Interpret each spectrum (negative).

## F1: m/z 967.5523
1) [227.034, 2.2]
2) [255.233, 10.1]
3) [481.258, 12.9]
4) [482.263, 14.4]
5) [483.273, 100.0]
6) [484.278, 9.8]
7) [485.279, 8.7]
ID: The ion is C44H89O18P2-. Class: Glycerophospholipids. Eluted at 7.2 min. CE 30.
Annotated peaks: 255.233 = C16H31O2- | 482.263 = C36H34O-• | 485.279 = C22H47O7P2-

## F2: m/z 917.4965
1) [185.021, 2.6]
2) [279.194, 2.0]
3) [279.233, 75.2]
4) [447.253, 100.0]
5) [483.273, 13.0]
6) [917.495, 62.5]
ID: Unassigned. Eluted at 7.3 min. CE 30.

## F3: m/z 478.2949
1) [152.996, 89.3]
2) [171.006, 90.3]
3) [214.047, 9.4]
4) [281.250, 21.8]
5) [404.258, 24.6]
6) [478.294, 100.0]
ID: Level 3: LPE 18:1 | C23H46NO7P | [M-H]-. Eluted at 7.3 min. CE 30.
Annotated peaks: 152.996 = C3H6O5P- | 171.006 = C3H8O6P- | 281.250 = C18H33O2- | 404.258 = C20H39NO5P- | 478.294 = C23H45NO7P- (precursor)

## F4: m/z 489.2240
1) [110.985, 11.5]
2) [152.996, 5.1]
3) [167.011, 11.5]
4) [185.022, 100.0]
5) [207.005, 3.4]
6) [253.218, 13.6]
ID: C21H39NaO9P-; most likely C20H39O7P as [M-H+HCOONa]-. No structure assigned. Class: Glycerophospholipids. Another ion of the same compound would help confirm this. Eluted at 7.5 min. CE 30.
Annotated peaks: 253.218 = C16H29O2-

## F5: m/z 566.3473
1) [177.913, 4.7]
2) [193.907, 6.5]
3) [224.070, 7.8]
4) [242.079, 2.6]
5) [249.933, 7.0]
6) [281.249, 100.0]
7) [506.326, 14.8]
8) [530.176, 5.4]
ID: Lipid: LPC 18:1 (C26H52NO7P, [M+HCOO]-). Eluted at 7.5 min. CE 30.
Annotated peaks: 224.070 = C7H15NO5P- | 281.249 = C18H33O2- | 506.326 = C25H49NO7P-

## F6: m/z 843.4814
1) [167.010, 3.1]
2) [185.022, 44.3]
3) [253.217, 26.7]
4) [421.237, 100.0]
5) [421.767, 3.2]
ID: The ion is C40H77O14P2-. Another ion of the same compound would help confirm this. Eluted at 7.5 min. CE 30.
Annotated peaks: 185.022 = C4H10O6P- | 253.217 = C16H29O2-

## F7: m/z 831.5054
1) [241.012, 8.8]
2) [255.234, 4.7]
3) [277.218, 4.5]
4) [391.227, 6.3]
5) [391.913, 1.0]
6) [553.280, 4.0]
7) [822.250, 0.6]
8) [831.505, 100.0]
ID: phosphatidylinositol; PI 16:0_18:3; C43H77O13P; [M-H]-. Eluted at 7.6 min. CE 30.
Annotated peaks: 241.012 = C6H10O8P- | 277.218 = C18H29O2- | 553.280 = C25H46O11P- | 831.505 = C43H76O13P- (precursor)

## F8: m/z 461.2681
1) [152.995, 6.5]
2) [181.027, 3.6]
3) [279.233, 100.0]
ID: C23H42O7P-; most likely C23H43O7P as [M-H]-. No structure assigned. Class: Glycerophospholipids. Eluted at 7.6 min. CE 30.
Structure candidates for C23H43O7P [M-H]-, most likely first: 50% CCCCCC=CCC=CCCCCCCCC(=O)OCC(O)COP(=O)(O)OCC | 4% CCCCCC=CCC=CCCCCCCCC(=O)OC(CO)COP(=O)(O)OCC (in silico) | 46% other
Annotated peaks: 279.233 = C18H31O2-

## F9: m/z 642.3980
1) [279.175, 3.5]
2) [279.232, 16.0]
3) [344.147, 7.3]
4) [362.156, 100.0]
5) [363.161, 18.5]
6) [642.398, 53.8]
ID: No annotation. Eluted at 7.6 min. CE 30.

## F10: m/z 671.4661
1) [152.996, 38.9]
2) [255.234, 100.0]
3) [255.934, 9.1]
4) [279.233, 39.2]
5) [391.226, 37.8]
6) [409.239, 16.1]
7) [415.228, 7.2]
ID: Head-group and chain ions give phosphatidic acid: PA 16:0_18:2, C37H69O8P, [M-H]-. Double-bond positions are not determined. Eluted at 7.7 min. CE 30.
Annotated peaks: 152.996 = C3H6O5P- | 255.234 = C16H31O2- | 279.233 = C18H31O2- | 391.226 = C19H36O6P-

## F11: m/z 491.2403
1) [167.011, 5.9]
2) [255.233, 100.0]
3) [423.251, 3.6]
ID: The ion is C21H41NaO9P-. Class: Glycerophospholipids. Another ion of the same compound would help confirm this. Eluted at 7.8 min. CE 30.
Annotated peaks: 255.233 = C16H31O2-

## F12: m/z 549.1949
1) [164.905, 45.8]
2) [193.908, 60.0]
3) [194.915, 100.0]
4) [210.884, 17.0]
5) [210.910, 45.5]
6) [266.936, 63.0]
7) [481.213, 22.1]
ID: No confident match or formula. Eluted at 7.8 min. CE 30.

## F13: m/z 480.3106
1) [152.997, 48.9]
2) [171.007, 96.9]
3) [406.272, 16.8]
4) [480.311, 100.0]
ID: The ion is C23H47NO7P-. Class: Glycerophospholipids. Eluted at 7.9 min. CE 30.
Annotated peaks: 152.997 = C3H6O5P- | 171.007 = C3H8O6P- | 406.272 = C20H41NO5P- | 480.311 = C23H47NO7P- (precursor)

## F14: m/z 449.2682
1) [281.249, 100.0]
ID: C22H42O7P-; most likely C22H43O7P as [M-H]-. No structure assigned. Eluted at 7.9 min. CE 30.
Structure candidates for C22H43O7P [M-H]-, most likely first: 47% CCCCCCCCC=CCCCCCCCC(=O)OCC(O)COP(=O)(O)OC | 17% CCCCCCCCC=CCCCCCCCC(=O)OC(CO)COP(=O)(O)OC | 4% (2-methoxy-3-phosphonooxypropyl) (Z)-octadec-9-enoate, CCCCCCCCC=CCCCCCCCC(=O)OCC(COP(=O)(O)O)OC | 32% other
Annotated peaks: 281.249 = C18H33O2-

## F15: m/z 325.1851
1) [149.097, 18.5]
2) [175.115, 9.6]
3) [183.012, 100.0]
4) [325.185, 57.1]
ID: C18H29O3S-; most likely C18H30O3S as [M-H]-. No structure assigned. Eluted at 8.0 min. CE 30.
Structure candidates for C18H30O3S [M-H]-, most likely first: 30% Dodecylbenzenesulfonic acid, CCCCCCCCCCCCc1ccc(S(=O)(=O)O)cc1 | 11% 4-dodecan-3-ylbenzenesulfonic acid, CCCCCCCCCC(CC)c1ccc(S(=O)(=O)O)cc1 | 5% 2-dodecylbenzenesulfonic acid, CCCCCCCCCCCCc1ccccc1S(=O)(=O)O | 54% other
Annotated peaks: 149.097 = C10H13O- | 183.012 = C8H7O3S- | 325.185 = C18H29O3S- (precursor)

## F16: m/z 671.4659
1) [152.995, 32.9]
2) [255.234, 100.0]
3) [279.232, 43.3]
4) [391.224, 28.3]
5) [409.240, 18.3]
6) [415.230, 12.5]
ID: Level 3: PA 16:0_18:2 | C37H69O8P | [M-H]-. Eluted at 8.0 min. CE 30.
Annotated peaks: 279.232 = C18H31O2- | 391.224 = C19H36O6P-

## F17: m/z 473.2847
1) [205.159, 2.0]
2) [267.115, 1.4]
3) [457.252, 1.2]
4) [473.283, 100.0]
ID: The ion is C28H42O4P-. Eluted at 8.2 min. CE 30.
Annotated peaks: 205.159 = C14H21O- | 267.115 = C14H20O3P- | 457.252 = C27H38O4P- | 473.283 = C28H42O4P- (precursor)

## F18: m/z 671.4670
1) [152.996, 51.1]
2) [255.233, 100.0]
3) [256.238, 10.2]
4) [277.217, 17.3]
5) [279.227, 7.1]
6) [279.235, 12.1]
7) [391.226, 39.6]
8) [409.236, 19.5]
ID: C37H68O8P-; most likely C37H69O8P as [M-H]-. No structure assigned. Eluted at 8.8 min. CE 30.
Annotated peaks: 152.996 = C3H6O5P- | 255.233 = C16H31O2- | 277.217 = C18H29O2- | 391.226 = C19H36O6P- | 409.236 = C19H38O7P-

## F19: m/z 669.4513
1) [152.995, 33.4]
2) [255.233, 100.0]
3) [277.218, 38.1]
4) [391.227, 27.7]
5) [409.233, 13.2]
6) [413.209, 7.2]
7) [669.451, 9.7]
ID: phosphatidic acid; PA 16:0_18:3; C37H67O8P; [M-H]-. Eluted at 8.8 min. CE 30.
Annotated peaks: 152.995 = C3H6O5P- | 255.233 = C16H31O2- | 277.218 = C18H29O2- | 391.227 = C19H36O6P- | 413.209 = C21H34O6P- | 669.451 = C37H66O8P- (precursor)

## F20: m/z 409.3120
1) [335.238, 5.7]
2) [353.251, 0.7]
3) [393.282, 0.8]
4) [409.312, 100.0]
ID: The ion is C28H41O2-. Eluted at 8.9 min. CE 30.
Annotated peaks: 335.238 = C24H31O- | 409.312 = C28H41O2- (precursor)

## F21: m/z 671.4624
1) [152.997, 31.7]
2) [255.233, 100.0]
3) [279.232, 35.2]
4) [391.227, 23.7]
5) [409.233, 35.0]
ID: The ion is C37H68O8P-. Eluted at 9.3 min. CE 30.
Annotated peaks: 255.233 = C16H31O2- | 279.232 = C18H31O2- | 391.227 = C19H36O6P-

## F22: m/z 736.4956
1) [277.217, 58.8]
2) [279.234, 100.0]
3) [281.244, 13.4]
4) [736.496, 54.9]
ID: C41H71NO8P-; most likely C41H72NO8P as [M-H]-. No structure assigned. Eluted at 9.4 min. CE 30.
Annotated peaks: 277.217 = C18H29O2- | 736.496 = C41H71NO8P- (precursor)

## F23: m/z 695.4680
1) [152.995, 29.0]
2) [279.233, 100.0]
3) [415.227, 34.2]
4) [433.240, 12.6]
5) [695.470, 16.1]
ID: The ion is C39H68O8P-. Class: Glycerophospholipids. Eluted at 9.4 min. CE 30.
Annotated peaks: 152.995 = C3H6O5P- | 279.233 = C18H31O2- | 415.227 = C21H36O6P- | 695.470 = C39H68O8P- (precursor)

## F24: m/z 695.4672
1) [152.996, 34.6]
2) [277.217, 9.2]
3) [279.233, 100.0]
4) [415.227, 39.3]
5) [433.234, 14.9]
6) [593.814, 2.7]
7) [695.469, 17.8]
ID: Level 3: PA 18:2_18:2 | C39H69O8P | [M-H]-. Eluted at 9.9 min. CE 30.
Annotated peaks: 152.996 = C3H6O5P- | 277.217 = C18H29O2- | 279.233 = C18H31O2- | 695.469 = C39H68O8P- (precursor)

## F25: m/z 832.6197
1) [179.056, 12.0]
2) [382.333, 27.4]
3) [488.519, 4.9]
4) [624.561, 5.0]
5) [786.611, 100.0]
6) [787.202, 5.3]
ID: The ion is C45H86NO12-. Class: Fatty Acyls. Eluted at 10.1 min. CE 30.
Annotated peaks: 179.056 = C6H11O6- | 382.333 = C23H44NO3- | 488.519 = C34H66N- | 786.611 = C44H84NO10-

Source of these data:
Species: Ipomoea batatas
Acquired on: Shimadzu LCMS-9030
Sample: strain: Atacama; extract: 80% methanol; method: reversed-phase C18, negative mode, Shimadzu LCMS-9030 qTOF; material: leaves; number: 3; sample source: leaves Biological Replication
Study: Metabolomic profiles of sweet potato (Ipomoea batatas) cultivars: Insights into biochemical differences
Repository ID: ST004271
